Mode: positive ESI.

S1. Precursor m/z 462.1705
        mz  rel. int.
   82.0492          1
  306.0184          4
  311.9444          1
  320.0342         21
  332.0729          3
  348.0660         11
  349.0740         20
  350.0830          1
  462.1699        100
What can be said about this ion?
Unassigned. RT 326 s.

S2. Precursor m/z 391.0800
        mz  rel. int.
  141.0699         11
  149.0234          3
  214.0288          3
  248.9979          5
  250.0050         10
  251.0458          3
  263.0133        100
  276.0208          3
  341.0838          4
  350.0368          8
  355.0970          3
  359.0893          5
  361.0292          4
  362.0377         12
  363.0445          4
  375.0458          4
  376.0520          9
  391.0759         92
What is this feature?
Not annotated. RT 339 s.

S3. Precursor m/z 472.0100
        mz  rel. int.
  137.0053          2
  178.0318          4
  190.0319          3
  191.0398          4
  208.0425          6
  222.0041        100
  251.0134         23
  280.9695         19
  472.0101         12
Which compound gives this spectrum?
Unknown. RT 334 s.

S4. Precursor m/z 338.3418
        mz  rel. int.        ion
   79.0544          5    C6H7+
   81.0699         46    C6H9+
   83.0856         79   C6H11+
   85.1013         23   C6H13+
   86.0600          7  C4H8NO+
   86.0966          7  C5H12N+
   93.0699         27    C7H9+
   95.0854         61   C7H11+
   97.0647         16   C6H9O+
   97.1011         81   C7H13+
  100.0757         25 C5H10NO+
  107.0855         22   C8H11+
  109.1013         35   C8H13+
  111.0804         18  C7H11O+
  111.1166         37   C8H15+
  114.0914         21 C6H12NO+
  121.1012         27   C9H13+
  123.1167         10   C9H15+
  125.0962         10  C8H13O+
  125.1325         10   C9H17+
  125.8588          5
  128.1072         21 C7H14NO+
  135.1169         47  C10H15+
  139.1120         10  C9H15O+
  142.1225          8 C8H16NO+
  149.1327         29  C11H17+
  153.1274          5 C10H17O+
  156.1375          5 C9H18NO+
  163.1484         19  C12H19+
  167.1425          4 C11H19O+
  177.1641          7  C13H21+
  191.1781          7
  216.9613          4
  303.3040         42 C22H39+ loss of H2O + NH3
  321.3141         45 C22H41O+ loss of NH3
  338.3413        100 C22H44NO+ precursor
Identity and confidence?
Ion formula C22H44NO+; adduct and structure open. Class: Fatty Acyls. Possibly formed in the source. Estimated probability 1.00. RT 369 s.

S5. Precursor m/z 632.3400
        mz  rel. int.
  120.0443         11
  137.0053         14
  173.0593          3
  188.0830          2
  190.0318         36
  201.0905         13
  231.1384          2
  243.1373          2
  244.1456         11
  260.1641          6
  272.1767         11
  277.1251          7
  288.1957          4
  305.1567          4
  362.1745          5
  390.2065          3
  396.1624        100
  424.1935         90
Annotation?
Unassigned. RT 336 s.

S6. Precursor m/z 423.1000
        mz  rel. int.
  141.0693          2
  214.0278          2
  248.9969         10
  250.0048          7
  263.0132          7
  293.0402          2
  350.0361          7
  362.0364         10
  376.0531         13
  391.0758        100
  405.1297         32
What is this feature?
Not annotated. RT 316 s.

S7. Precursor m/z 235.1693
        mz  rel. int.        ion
   93.0699          1
  105.0700          1    C8H9+
  123.0437          3  C7H7O2+
  127.9481          1
  137.0593          1
  151.0753         21 C9H11O2+ loss of C6H12
  161.0963          1
  163.0751          2 C10H11O2+ loss of C5H12
  165.0916          1
  175.1118          1 C12H15O+ loss of C3H8O
  176.0815          2
  179.1064         23 C11H15O2+ loss of C4H8
  193.1224          3 C12H17O2+ loss of C3H6
  193.1405          1
  194.1305          1
  207.1378         24 C13H19O2+ loss of C2H4
  218.1571          1
  222.0221          1
  235.1691        100 C15H23O2+ precursor
Best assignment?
Ion formula C15H23O2+; adduct and structure open. Estimated probability 0.99. RT 330 s.

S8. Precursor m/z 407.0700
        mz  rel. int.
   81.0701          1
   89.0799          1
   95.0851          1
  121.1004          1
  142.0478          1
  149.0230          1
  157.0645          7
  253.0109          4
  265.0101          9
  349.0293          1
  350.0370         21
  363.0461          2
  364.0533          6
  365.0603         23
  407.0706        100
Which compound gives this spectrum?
Unknown. RT 336 s.

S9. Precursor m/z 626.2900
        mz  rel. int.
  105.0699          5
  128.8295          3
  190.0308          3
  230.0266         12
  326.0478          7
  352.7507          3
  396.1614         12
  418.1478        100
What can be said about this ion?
No confident match or formula. RT 332 s.

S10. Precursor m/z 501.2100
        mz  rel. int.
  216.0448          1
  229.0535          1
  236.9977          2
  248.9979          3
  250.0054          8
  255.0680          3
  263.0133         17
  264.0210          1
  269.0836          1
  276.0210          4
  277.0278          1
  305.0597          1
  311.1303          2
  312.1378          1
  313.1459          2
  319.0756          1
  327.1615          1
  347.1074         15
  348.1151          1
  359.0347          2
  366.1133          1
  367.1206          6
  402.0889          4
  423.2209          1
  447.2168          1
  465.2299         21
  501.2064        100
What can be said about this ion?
No confident match or formula. RT 317 s.

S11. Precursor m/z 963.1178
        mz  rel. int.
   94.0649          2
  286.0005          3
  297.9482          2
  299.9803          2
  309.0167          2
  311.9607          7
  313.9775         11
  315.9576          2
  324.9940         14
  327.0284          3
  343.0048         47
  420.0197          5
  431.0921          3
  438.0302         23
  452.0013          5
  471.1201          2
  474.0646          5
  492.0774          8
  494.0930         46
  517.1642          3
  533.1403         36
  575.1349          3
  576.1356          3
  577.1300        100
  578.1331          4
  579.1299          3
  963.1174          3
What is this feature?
Unassigned. RT 319 s.

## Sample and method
Species: Pseudomonas
Mass spectrometer: Q Exactive
Fraction: 9
Data set: Fractions Pseudomonas
